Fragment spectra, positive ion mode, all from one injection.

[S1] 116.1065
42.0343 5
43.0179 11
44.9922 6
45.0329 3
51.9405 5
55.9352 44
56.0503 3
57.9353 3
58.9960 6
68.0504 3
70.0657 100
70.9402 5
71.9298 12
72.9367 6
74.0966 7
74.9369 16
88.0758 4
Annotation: Ion formula C6H14NO+; adduct and structure open.
Annotated peaks: m/z 42.0343 C2H4N+; m/z 43.0179 C2H3O+; m/z 70.0657 C4H8N+; m/z 74.0966 C4H12N+; m/z 88.0758 C4H10NO+

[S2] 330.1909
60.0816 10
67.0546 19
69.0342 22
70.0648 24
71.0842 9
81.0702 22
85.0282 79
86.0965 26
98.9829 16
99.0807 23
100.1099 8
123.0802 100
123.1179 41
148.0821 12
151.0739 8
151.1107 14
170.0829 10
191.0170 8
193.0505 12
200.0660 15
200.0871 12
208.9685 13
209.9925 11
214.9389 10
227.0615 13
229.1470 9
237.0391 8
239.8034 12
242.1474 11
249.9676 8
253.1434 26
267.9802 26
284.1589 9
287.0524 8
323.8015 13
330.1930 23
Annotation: [M+H]+ of CAR 9:2;O2, C16H27NO6 (rule-based lipid annotation).
Annotated peaks: m/z 60.0816 C3H10N+; m/z 67.0546 C5H7+; m/z 69.0342 C4H5O+; m/z 70.0648 C4H8N+; m/z 81.0702 C6H9+; m/z 85.0282 C4H5O2+; m/z 86.0965 C5H12N+; m/z 99.0807 C6H11O+; m/z 123.0802 C8H11O+; m/z 151.1107 C10H15O+; m/z 253.1434 C14H21O4+; m/z 330.1930 C16H28NO6+ precursor

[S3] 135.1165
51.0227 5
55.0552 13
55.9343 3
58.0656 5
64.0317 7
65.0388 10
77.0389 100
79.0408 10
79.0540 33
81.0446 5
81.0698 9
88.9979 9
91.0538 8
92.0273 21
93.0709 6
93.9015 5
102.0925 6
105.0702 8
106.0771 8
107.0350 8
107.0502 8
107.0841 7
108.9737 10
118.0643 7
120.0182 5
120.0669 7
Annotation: Ion formula C10H15+; adduct and structure open.
Annotated peaks: m/z 51.0227 C4H3+; m/z 65.0388 C5H5+; m/z 77.0389 C6H5+; m/z 79.0540 C6H7+; m/z 81.0698 C6H9+; m/z 91.0538 C7H7+; m/z 105.0702 C8H9+

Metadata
Organism or sample type: Homo sapiens
MS platform: 6545 Q-TOF LC/MS
Dataset: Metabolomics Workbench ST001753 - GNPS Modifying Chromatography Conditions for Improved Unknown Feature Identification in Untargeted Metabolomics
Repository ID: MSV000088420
